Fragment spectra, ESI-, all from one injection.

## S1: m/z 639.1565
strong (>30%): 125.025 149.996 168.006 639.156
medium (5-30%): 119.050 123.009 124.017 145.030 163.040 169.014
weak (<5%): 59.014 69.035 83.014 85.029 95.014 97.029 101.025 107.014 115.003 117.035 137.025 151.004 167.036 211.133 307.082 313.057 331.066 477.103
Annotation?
Likely formula C28H32O17 ([M-H]-, ion C28H31O17-). CE 27.5.
Annotated peaks: 639.156: C28H31O17- precursor | 307.082: C15H15O7- | 169.014: C7H5O5- | 168.006: C7H4O5-• | 163.040: C9H7O3- | 145.030: C9H5O2- | 137.025: C7H5O3- | 125.025: C6H5O3- | 124.017: C6H4O3-• | 119.050: C8H7O- | 117.035: C8H5O- | 97.029: C5H5O2- | 95.014: C5H3O2- | 69.035: C4H5O-

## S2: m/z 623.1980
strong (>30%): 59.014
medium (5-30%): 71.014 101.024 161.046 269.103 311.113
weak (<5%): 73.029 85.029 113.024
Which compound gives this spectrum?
The ion is C29H35O15-. CE 27.5.
Annotated peaks: 161.046: C6H9O5- | 113.024: C5H5O3- | 101.024: C4H5O3- | 85.029: C4H5O2- | 71.014: C3H3O2- | 59.014: C2H3O2-

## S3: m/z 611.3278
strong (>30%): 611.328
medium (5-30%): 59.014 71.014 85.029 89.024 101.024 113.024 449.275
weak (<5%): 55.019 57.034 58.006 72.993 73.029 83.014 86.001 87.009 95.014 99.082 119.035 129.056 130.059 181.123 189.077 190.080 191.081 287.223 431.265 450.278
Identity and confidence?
Likely formula C28H52O14 ([M-H]-, ion C28H51O14-). CE 27.5.
Annotated peaks: 611.328: C28H51O14- precursor | 287.223: C16H31O4- | 190.080: C15H10-• | 189.077: C8H13O5- | 181.123: C11H17O2- | 129.056: C6H9O3- | 119.035: C4H7O4- | 113.024: C5H5O3- | 101.024: C4H5O3- | 99.082: C6H11O- | 95.014: C5H3O2- | 89.024: C3H5O3- | 87.009: C3H3O3- | 85.029: C4H5O2- | 83.014: C4H3O2- | 73.029: C3H5O2- | 72.993: C2HO3- | 71.014: C3H3O2- | 59.014: C2H3O2- | 57.034: C3H5O- | 55.019: C3H3O-
Possible structures for C28H52O14 [M-H]- (probability): O=C(O)C(O)CCCCCCCCCCCCCCOC1OC(CO)C(OC2OC(CO)C(O)C(O)C2O)C(O)C1O, p=9% | O=C(O)CCCCCCCCCCCCCC(O)COC1OC(CO)C(OC2OC(CO)C(O)C(O)C2O)C(O)C1O, p=5% | none of these, p=86%

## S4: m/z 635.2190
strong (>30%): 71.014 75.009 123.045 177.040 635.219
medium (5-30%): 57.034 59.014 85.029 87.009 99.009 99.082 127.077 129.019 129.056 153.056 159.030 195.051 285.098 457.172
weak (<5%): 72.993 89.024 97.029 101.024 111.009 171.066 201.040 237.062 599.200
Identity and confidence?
The ion is C27H39O17-. CE 27.5.
Annotated peaks: 635.219: C27H39O17- precursor | 599.200: C27H35O15- (loss of 2 H2O) | 457.172: C21H29O11- | 237.062: C8H13O8- | 201.040: C8H9O6- | 195.051: C6H11O7- | 177.040: C6H9O6- | 159.030: C6H7O5- | 153.056: C8H9O3- | 129.056: C6H9O3- | 129.019: C5H5O4- | 127.077: C7H11O2- | 123.045: C7H7O2- | 111.009: C5H3O3- | 101.024: C4H5O3- | 99.082: C6H11O- | 99.009: C4H3O3- | 97.029: C5H5O2- | 89.024: C3H5O3- | 87.009: C3H3O3- | 85.029: C4H5O2- | 75.009: C2H3O3- | 72.993: C2HO3- | 71.014: C3H3O2- | 59.014: C2H3O2- | 57.034: C3H5O-

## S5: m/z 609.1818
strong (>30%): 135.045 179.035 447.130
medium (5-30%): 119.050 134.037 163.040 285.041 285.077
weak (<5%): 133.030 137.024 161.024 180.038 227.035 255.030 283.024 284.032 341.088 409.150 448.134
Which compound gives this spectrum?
Likely formula C28H34O15 ([M-H]-, ion C28H33O15-). CE 27.5.
Annotated peaks: 447.130: C22H23O10- | 285.041: C15H9O6- | 179.035: C9H7O4- | 163.040: C9H7O3- | 135.045: C8H7O2- | 119.050: C8H7O-

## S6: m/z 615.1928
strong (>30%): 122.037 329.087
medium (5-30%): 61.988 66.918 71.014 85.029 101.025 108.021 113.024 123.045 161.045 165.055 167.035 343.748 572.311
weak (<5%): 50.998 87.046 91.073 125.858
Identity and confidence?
The ion is C27H35O16-. CE 27.5.
Annotated peaks: 167.035: C8H7O4- | 161.045: C6H9O5- | 123.045: C7H7O2- | 122.037: C7H6O2-• | 113.024: C5H5O3- | 101.025: C4H5O3- | 87.046: C4H7O2- | 85.029: C4H5O2- | 71.014: C3H3O2-

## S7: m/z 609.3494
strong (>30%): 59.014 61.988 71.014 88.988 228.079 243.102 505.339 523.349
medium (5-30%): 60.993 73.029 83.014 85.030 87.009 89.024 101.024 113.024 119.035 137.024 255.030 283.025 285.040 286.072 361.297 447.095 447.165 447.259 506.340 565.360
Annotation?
The ion is C29H53O13-. CE 27.5.
Annotated peaks: 565.360: C28H53O11- (loss of CO2) | 505.339: C26H49O9- | 361.297: C20H41O5- | 228.079: C14H12O3-• | 137.024: C7H5O3- | 119.035: C4H7O4- | 113.024: C5H5O3- | 101.024: C4H5O3- | 89.024: C3H5O3- | 88.988: C2HO4- | 87.009: C3H3O3- | 85.030: C4H5O2- | 83.014: C4H3O2- | 73.029: C3H5O2- | 71.014: C3H3O2- | 60.993: CHO3- | 59.014: C2H3O2-

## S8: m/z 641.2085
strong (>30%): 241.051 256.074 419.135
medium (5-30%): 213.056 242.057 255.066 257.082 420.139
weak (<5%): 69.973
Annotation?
[M+CH3COO]- of C27H34O14: Gnetifolin K, COc1cc(C=Cc2cc(O)cc(OC3OC(CO)C(O)C(O)C3O)c2)ccc1OC1OC(CO)C(O)C(O)C1O, or an isomer much like it. Class: Stilbenes. CE 27.5.
Annotated peaks: 256.074: C15H12O4-• | 241.051: C14H9O4- | 213.056: C13H9O3-
Possible structures for C27H34O14 [M+CH3COO]- (probability): Gnetifolin K, COc1cc(C=Cc2cc(O)cc(OC3OC(CO)C(O)C(O)C3O)c2)ccc1OC1OC(CO)C(O)C(O)C1O, p=16% | COc1cc(OC2OC(CO)C(O)C(O)C2O)cc(C=Cc2ccc(O)cc2)c1OC1OC(CO)C(O)C(O)C1O (in silico), p=8% | none of these, p=76%

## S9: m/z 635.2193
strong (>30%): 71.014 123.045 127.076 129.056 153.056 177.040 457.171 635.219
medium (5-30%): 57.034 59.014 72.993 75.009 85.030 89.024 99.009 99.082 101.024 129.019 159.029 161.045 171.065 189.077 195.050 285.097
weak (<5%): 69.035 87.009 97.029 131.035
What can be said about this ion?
The ion is C27H39O17-. CE 27.5.
Annotated peaks: 635.219: C27H39O17- precursor | 189.077: C8H13O5- | 177.040: C6H9O6- | 161.045: C6H9O5- | 153.056: C8H9O3- | 131.035: C5H7O4- | 129.056: C6H9O3- | 129.019: C5H5O4- | 127.076: C7H11O2- | 123.045: C7H7O2- | 101.024: C4H5O3- | 99.082: C6H11O- | 99.009: C4H3O3- | 97.029: C5H5O2- | 89.024: C3H5O3- | 87.009: C3H3O3- | 85.030: C4H5O2- | 75.009: C2H3O3- | 72.993: C2HO3- | 71.014: C3H3O2- | 69.035: C4H5O- | 59.014: C2H3O2- | 57.034: C3H5O-

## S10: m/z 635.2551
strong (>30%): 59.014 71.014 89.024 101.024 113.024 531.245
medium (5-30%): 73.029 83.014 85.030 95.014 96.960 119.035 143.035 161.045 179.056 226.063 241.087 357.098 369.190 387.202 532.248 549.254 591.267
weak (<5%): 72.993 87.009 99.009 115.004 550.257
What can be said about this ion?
Likely formula C28H44O16 ([M-H]-, ion C28H43O16-). CE 27.5.
Annotated peaks: 591.267: C27H43O14- (loss of CO2) | 531.245: C25H39O12- | 241.087: C15H13O3- | 179.056: C6H11O6- | 161.045: C6H9O5- | 143.035: C6H7O4- | 119.035: C4H7O4- | 113.024: C5H5O3- | 101.024: C4H5O3- | 95.014: C5H3O2- | 89.024: C3H5O3- | 87.009: C3H3O3- | 85.030: C4H5O2- | 83.014: C4H3O2- | 73.029: C3H5O2- | 72.993: C2HO3- | 71.014: C3H3O2- | 59.014: C2H3O2-

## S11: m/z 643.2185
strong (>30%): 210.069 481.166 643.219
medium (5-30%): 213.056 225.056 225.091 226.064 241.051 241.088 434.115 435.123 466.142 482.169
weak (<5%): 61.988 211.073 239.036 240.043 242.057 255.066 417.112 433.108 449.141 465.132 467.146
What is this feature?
Likely formula C36H36O11 ([M-H]-, ion C36H35O11-). CE 27.5.
Annotated peaks: 643.219: C36H35O11- precursor | 481.166: C30H25O6- | 449.141: C29H21O5- | 241.088: C15H13O3- | 241.051: C14H9O4- | 226.064: C14H10O3-• | 225.056: C14H9O3- | 213.056: C13H9O3- | 210.069: C14H10O2-•

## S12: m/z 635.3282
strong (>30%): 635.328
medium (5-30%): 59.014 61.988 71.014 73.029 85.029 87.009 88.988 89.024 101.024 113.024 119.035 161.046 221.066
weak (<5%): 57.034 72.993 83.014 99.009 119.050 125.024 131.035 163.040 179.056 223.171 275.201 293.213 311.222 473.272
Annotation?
The ion is C30H51O14-. CE 27.5.
Annotated peaks: 635.328: C30H51O14- precursor | 293.213: C18H29O3- | 223.171: C14H23O2- | 221.066: C8H13O7- | 179.056: C6H11O6- | 163.040: C9H7O3- | 161.046: C6H9O5- | 131.035: C5H7O4- | 125.024: C6H5O3- | 119.050: C8H7O- | 119.035: C4H7O4- | 113.024: C5H5O3- | 101.024: C4H5O3- | 99.009: C4H3O3- | 89.024: C3H5O3- | 88.988: C2HO4- | 87.009: C3H3O3- | 85.029: C4H5O2- | 83.014: C4H3O2- | 73.029: C3H5O2- | 72.993: C2HO3- | 71.014: C3H3O2- | 59.014: C2H3O2- | 57.034: C3H5O-

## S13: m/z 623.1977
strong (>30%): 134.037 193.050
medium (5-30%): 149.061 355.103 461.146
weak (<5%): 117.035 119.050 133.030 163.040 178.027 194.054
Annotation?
Neutral formula C29H36O15 ([M-H]-); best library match Bletilloside A, SMILES COc1cc(C=CC(=O)OCc2ccc(OC3OC(CO)C(O)C(O)C3O)cc2)ccc1OC1OC(CO)C(O)C(O)C1O. Isomers are not excluded. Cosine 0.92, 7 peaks. CE 27.5.
Annotated peaks: 461.146: C23H25O10- | 193.050: C10H9O4- | 149.061: C9H9O2- | 134.037: C8H6O2-• | 133.030: C8H5O2- | 117.035: C8H5O-

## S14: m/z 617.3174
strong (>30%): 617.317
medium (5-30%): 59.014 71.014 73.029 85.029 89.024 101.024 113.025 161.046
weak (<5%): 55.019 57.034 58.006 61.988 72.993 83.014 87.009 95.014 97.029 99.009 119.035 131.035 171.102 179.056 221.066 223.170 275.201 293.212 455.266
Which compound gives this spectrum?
Likely formula C30H50O13 ([M-H]-, ion C30H49O13-). CE 27.5.
Annotated peaks: 617.317: C30H49O13- precursor | 455.266: C24H39O8- | 221.066: C8H13O7- | 171.102: C9H15O3- | 161.046: C6H9O5- | 131.035: C5H7O4- | 119.035: C4H7O4- | 113.025: C5H5O3- | 101.024: C4H5O3- | 99.009: C4H3O3- | 97.029: C5H5O2- | 95.014: C5H3O2- | 89.024: C3H5O3- | 87.009: C3H3O3- | 85.029: C4H5O2- | 83.014: C4H3O2- | 73.029: C3H5O2- | 72.993: C2HO3- | 71.014: C3H3O2- | 59.014: C2H3O2- | 57.034: C3H5O- | 55.019: C3H3O-

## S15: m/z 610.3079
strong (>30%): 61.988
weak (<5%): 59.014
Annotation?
Precursor ion composition C27H48NO14-; no structure assigned. CE 27.5.

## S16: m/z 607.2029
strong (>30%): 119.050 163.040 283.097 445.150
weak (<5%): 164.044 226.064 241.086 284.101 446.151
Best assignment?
Likely formula C29H36O14 ([M-H]-, ion C29H35O14-). Class: Cinnamic acids and derivatives. CE 27.5.
Annotated peaks: 163.040: C9H7O3- | 119.050: C8H7O-

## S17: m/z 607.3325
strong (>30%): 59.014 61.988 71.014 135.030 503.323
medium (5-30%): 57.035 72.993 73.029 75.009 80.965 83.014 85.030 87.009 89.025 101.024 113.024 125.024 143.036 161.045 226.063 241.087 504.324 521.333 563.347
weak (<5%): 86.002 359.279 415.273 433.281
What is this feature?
The ion is C29H51O13-. CE 27.5.
Annotated peaks: 563.347: C28H51O11- (loss of CO2) | 503.323: C26H47O9- | 433.281: C22H41O8- | 241.087: C15H13O3- | 161.045: C6H9O5- | 143.036: C6H7O4- | 135.030: C4H7O5- | 125.024: C6H5O3- | 113.024: C5H5O3- | 101.024: C4H5O3- | 89.025: C3H5O3- | 87.009: C3H3O3- | 85.030: C4H5O2- | 83.014: C4H3O2- | 75.009: C2H3O3- | 73.029: C3H5O2- | 72.993: C2HO3- | 71.014: C3H3O2- | 59.014: C2H3O2- | 57.035: C3H5O-

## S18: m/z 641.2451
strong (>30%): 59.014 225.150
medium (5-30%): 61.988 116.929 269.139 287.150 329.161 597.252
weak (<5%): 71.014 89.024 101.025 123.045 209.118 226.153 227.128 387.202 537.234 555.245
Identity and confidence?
Likely formula C30H42O15 ([M-H]-, ion C30H41O15-). CE 27.5.
Annotated peaks: 329.161: C16H25O7- | 287.150: C14H23O6- | 225.150: C13H21O3- | 59.014: C2H3O2-

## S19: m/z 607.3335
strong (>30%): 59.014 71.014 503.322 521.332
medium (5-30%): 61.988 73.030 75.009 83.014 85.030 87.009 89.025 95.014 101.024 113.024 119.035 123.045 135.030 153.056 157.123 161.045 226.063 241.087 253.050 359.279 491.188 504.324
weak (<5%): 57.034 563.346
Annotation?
The ion is C29H51O13-. CE 27.5.
Annotated peaks: 563.346: C28H51O11- (loss of CO2) | 161.045: C6H9O5- | 157.123: C9H17O2- | 153.056: C8H9O3- | 135.030: C4H7O5- | 123.045: C7H7O2- | 119.035: C4H7O4- | 113.024: C5H5O3- | 101.024: C4H5O3- | 95.014: C5H3O2- | 89.025: C3H5O3- | 87.009: C3H3O3- | 85.030: C4H5O2- | 83.014: C4H3O2- | 75.009: C2H3O3- | 73.030: C3H5O2- | 71.014: C3H3O2- | 59.014: C2H3O2- | 57.034: C3H5O-

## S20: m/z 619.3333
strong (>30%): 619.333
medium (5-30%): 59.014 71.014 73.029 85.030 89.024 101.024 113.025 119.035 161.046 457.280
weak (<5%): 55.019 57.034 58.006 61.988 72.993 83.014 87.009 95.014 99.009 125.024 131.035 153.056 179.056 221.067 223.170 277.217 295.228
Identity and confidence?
The ion is C30H51O13-. CE 27.5.
Annotated peaks: 619.333: C30H51O13- precursor | 221.067: C8H13O7- | 179.056: C6H11O6- | 161.046: C6H9O5- | 153.056: C8H9O3- | 131.035: C5H7O4- | 125.024: C6H5O3- | 119.035: C4H7O4- | 113.025: C5H5O3- | 101.024: C4H5O3- | 99.009: C4H3O3- | 95.014: C5H3O2- | 89.024: C3H5O3- | 87.009: C3H3O3- | 85.030: C4H5O2- | 83.014: C4H3O2- | 73.029: C3H5O2- | 72.993: C2HO3- | 71.014: C3H3O2- | 59.014: C2H3O2- | 57.034: C3H5O- | 55.019: C3H3O-

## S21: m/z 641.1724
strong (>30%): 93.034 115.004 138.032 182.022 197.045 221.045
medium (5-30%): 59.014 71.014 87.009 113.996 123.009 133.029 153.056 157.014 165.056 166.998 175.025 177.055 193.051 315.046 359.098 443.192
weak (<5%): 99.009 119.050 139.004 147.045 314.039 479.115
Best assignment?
Likely formula C28H34O17 ([M-H]-, ion C28H33O17-). CE 27.5.
Annotated peaks: 221.045: C11H9O5- | 197.045: C9H9O5- | 193.051: C10H9O4- | 182.022: C8H6O5-• | 177.055: C10H9O3- | 175.025: C6H7O6- | 165.056: C9H9O3- | 157.014: C6H5O5- | 153.056: C8H9O3- | 147.045: C9H7O2- | 138.032: C7H6O3-• | 133.029: C8H5O2- | 115.004: C4H3O4- | 113.996: C4H2O4-• | 93.034: C6H5O- | 87.009: C3H3O3- | 71.014: C3H3O2- | 59.014: C2H3O2-

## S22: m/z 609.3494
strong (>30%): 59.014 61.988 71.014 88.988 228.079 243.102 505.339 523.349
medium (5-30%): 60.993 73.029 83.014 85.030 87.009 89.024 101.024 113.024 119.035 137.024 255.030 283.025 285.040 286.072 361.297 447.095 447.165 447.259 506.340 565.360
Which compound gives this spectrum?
The ion is C29H53O13-. CE 27.5.
Annotated peaks: 565.360: C28H53O11- (loss of CO2) | 505.339: C26H49O9- | 361.297: C20H41O5- | 228.079: C14H12O3-• | 137.024: C7H5O3- | 119.035: C4H7O4- | 113.024: C5H5O3- | 101.024: C4H5O3- | 89.024: C3H5O3- | 88.988: C2HO4- | 87.009: C3H3O3- | 85.030: C4H5O2- | 83.014: C4H3O2- | 73.029: C3H5O2- | 71.014: C3H3O2- | 60.993: CHO3- | 59.014: C2H3O2-

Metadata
Source given for the study: Bletilla striata
MS platform: Q Exactive
Data set: Reference metabolome of Bletilla striata, several tissues, redundant spectra removed
